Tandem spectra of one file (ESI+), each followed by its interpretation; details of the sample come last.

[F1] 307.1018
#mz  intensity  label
55.0185  30
57.0340  40
69.0339  215  C4H5O+
71.0495  40
73.0287  89  C3H5O2+
81.0338  127  C5H5O+
85.0286  759  C4H5O2+
86.0320  35
87.0442  32
97.0285  333  C5H5O2+
99.0441  271  C5H7O2+
103.0391  748  C4H7O3+
104.0425  36
109.0285  198  C6H5O2+ (loss of C6H14O7)
115.0390  64  C5H7O3+ (loss of C7H12O6)
127.0391  999  C6H7O3+ (loss of C6H12O6)
128.0426  67
145.0497  278  C6H9O4+ (loss of C6H10O5)
157.0498  33
159.0105  35
163.0602  71  C6H11O5+ (loss of C6H8O4)
175.0602  41  C7H11O5+ (loss of C5H8O4)
177.0213  36
187.0604  94  C8H11O5+ (loss of C4H8O4)
205.0705  43  C8H13O6+ (loss of C4H6O3)
207.0319  57
207.9662  86
271.0809  32
Call: The ion is C12H19O9+. Elutes at 23 s.
Possible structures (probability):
- 0.30 CC(O)(CC(=O)O)CC(=O)OCC1OC(O)C(O)C(O)C1O as [M+H-H2O]+
- 0.04 OCC1=CC(O)C(O)C(OC2C(CO)OC(O)C(O)C2O)O1 as [M+H-H2O]+
- 0.04 CC(=O)OCC1OC(OC2COC(=O)C2)C(O)C(O)C1O as [M+H]+ (in silico)
- 0.62 none of these

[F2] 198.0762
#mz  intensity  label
69.0339  46  C4H5O+ (loss of C5H7NO3)
73.0287  44  C3H5O2+ (loss of C6H7NO2)
74.0968  64
85.0286  270  C4H5O2+ (loss of C5H7NO2)
87.0442  41  C4H7O2+ (loss of C5H5NO2)
95.0492  57  C6H7O+ (loss of C3H5NO3)
96.0444  43  C5H6NO+ (loss of C4H6O3)
97.0285  67  C5H5O2+ (loss of C4H7NO2)
108.0445  70  C6H6NO+ (loss of C3H6O3)
123.0441  51  C7H7O2+ (loss of C2H5NO2)
124.0393  42  C6H6NO2+ (loss of C3H6O2)
126.0550  113  C6H8NO2+ (loss of C3H4O2)
127.0390  153  C6H7O3+ (loss of C3H5NO)
134.0602  55  C8H8NO+ (loss of CH2O2 + H2O)
137.0601  40  C8H9O2+ (loss of CH3NO2)
138.0548  61  C7H8NO2+ (loss of C2H4O2)
139.0392  88  C7H7O3+ (loss of C2H5NO)
145.0497  127  C6H9O4+ (loss of C3H3N)
151.0391  130  C8H7O3+ (loss of CH5NO)
152.0707  165  C8H10NO2+ (loss of CH2O2)
153.0549  62  C8H9O3+ (loss of CH3NO)
154.0499  131  C7H8NO3+ (loss of C2H4O)
162.0552  124  C9H8NO2+ (loss of 2 H2O)
166.0500  110  C8H8NO3+ (loss of CH4O)
180.0656  279  C9H10NO3+ (loss of H2O)
181.0496  353  C9H9O4+ (loss of NH3)
181.0988  40
198.0761  999  C9H12NO4+ (precursor)
Call: Formula only (level 4): ion C9H12NO4+; adduct uncertain. Elutes at 22 s.

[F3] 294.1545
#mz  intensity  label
69.0339  81  C4H5O+
81.0338  278  C5H5O+
85.0285  172  C4H5O2+
86.0965  293  C5H12N+
87.0444  79  C4H7O2+
88.0396  137  C3H6NO2+
97.0283  178  C5H5O2+ (loss of C7H19NO5)
97.0650  216  C6H9O+ (loss of C6H15NO6)
99.0440  76  C5H7O2+ (loss of C7H17NO5)
111.0440  83  C6H7O2+ (loss of C6H17NO5)
115.0390  69  C5H7O3+ (loss of C7H17NO4)
127.0390  181  C6H7O3+ (loss of C6H17NO4)
132.1020  241  C6H14NO2+ (loss of C6H10O5)
139.0388  66  C7H7O3+ (loss of C5H17NO4)
144.1019  138  C7H14NO2+ (loss of C5H10O5)
174.9917  474
193.0019  422
212.1282  118  C11H18NO3+ (loss of CH6O4)
223.0593  112
230.1391  602  C11H20NO4+ (loss of CH2O2 + H2O)
231.1425  81
241.0707  143
248.1492  97  C11H22NO5+ (loss of CH2O2)
258.1336  520  C12H20NO5+ (loss of 2 H2O)
259.1371  86
275.0073  125
276.1440  999  C12H22NO6+ (loss of H2O)
277.1474  151
Call: Likely formula C12H23NO7 ([M+H]+, ion C12H24NO7+). Likely class: Carboxylic acids and derivatives. Elutes at 24 s.
Possible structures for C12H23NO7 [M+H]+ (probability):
- 0.07 CC(C)CC(N)C(=O)OCC(=O)C(O)C(O)C(O)CO
- 0.05 CC(C)CC(NCC(=O)C(O)C(O)C(O)CO)C(=O)O
- 0.88 none of these

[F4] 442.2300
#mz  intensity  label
81.0700  66  C6H9+
85.0285  33
89.0599  98  C4H9O2+
93.0700  37
99.0442  39
107.0855  126  C8H11+
121.1014  172  C9H13+
133.0856  32
135.0808  36
140.0682  34
145.1012  71  C11H13+
153.0911  74  C9H13O2+
163.1118  454  C11H15O+
167.0706  38
167.1066  95  C10H15O2+
181.1224  709  C11H17O2+
182.1258  85
185.1172  41  C10H17O3+
191.1068  297  C12H15O2+
192.1096  36
209.1172  472  C12H17O3+
210.1208  43
227.1279  999  C12H19O4+
228.1308  125
245.1383  438  C12H21O5+ (loss of C6H15NO6)
246.1414  41
263.1486  419  C12H23O6+ (loss of C6H13NO5)
264.1524  39
Call: Likely formula C18H32O11 ([M+NH4]+, ion C18H36NO11+). Elutes at 115 s.

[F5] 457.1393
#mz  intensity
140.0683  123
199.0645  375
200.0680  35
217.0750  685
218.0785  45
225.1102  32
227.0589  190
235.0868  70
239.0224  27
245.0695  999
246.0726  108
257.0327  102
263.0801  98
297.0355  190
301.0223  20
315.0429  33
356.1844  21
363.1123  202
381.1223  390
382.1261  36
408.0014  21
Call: Unassigned. Elutes at 62 s.

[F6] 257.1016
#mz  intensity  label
55.0184  21
71.0494  57  C4H7O+ (loss of C8H10O5)
73.0287  93  C3H5O2+ (loss of C9H12O4)
87.0440  27
89.0597  80  C4H9O2+ (loss of C8H8O4)
107.0492  59  C7H7O+ (loss of C5H10O5)
109.0282  40
125.0598  162  C7H9O2+ (loss of C5H8O4)
141.0546  80  C7H9O3+ (loss of C5H8O3)
153.0547  915  C8H9O3+ (loss of C4H8O3)
154.0264  59
154.0581  89
155.0338  26
167.0703  369  C9H11O3+ (loss of C3H6O3)
168.0740  38
169.0496  999  C8H9O4+ (loss of C4H8O2)
170.0570  253  C8H10O4+•
175.0388  20
175.0963  28
177.0549  64  C10H9O3+ (loss of C2H8O3)
179.0701  26
195.0652  31
207.0655  99  C11H11O4+ (loss of CH6O2)
225.0748  34
232.9283  22
257.1010  290  C12H17O6+ (precursor)
Call: Best ion formula, uncertain: C12H17O6+. Elutes at 33 s.

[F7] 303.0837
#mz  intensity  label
57.0703  74  C4H9+
71.0131  60  C3H3O2+
87.0443  54  C4H7O2+
89.0234  579  C3H5O3+
105.0334  36
111.1168  37
123.0441  375  C7H7O2+ (loss of C7H9NaO4)
129.0129  33
137.0599  40
139.0388  135  C7H7O3+ (loss of C7H9NaO3)
145.0863  165  C7H13O3+ (loss of C7H3NaO3)
147.0441  81  C9H7O2+ (loss of C5H9NaO4)
151.0389  999  C8H7O3+ (loss of C6H9NaO3)
152.0422  65
163.0384  54  C9H7O3+ (loss of C5H9NaO3)
165.0548  52  C9H9O3+ (loss of C5H7NaO3)
181.0499  56  C9H9O4+ (loss of C5H7NaO2)
187.0282  53
193.0495  43  C10H9O4+ (loss of C4H7NaO2)
199.1698  35
215.0594  78
223.0571  128  C9H12NaO5+ (loss of C5H4O)
233.0709  68
303.0832  759  C14H16NaO6+ (precursor)
Call: The ion is C14H16NaO6+. This ion alone may not settle the call. Elutes at 45 s.

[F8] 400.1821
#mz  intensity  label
71.0857  58  C5H11+
81.0335  50  C5H5O+
85.0285  490  C4H5O2+
89.0596  52  C4H9O2+
97.0283  64  C5H5O2+
99.0441  93  C5H7O2+
101.0598  78  C5H9O2+
103.0390  616  C4H7O3+
109.0285  83  C6H5O2+
127.0390  999  C6H7O3+
129.0544  77  C6H9O3+
140.0681  270
145.0497  559  C6H9O4+
147.0656  60  C6H11O4+
163.0605  417  C6H11O5+
169.0494  44  C8H9O4+
195.0642  48  C10H11O4+
197.0115  43
213.1095  59
245.1002  89
329.0846  81
Call: Likely formula C15H26O11 ([M+NH4]+, ion C15H30NO11+). Elutes at 69 s.
Possible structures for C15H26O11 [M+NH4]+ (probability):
- 0.06 C=CCOC1OC(CO)C(OC2OC(CO)C(O)C(O)C2O)C(O)C1O
- 0.05 CC(CO)OC1OC(COC(=O)CC(C)(O)CC(=O)O)C(O)C(O)C1O (in silico)
- 0.05 C=CCOC1OC(COC2OC(CO)C(O)C(O)C2O)C(O)C(O)C1O
- 0.84 none of these

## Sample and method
Organism: Homo sapiens
Acquired on: Q Exactive
Extract: ethanol-water (9:1)
Material: arm skin swab
Method: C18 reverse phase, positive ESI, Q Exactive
Time: day 2
Repository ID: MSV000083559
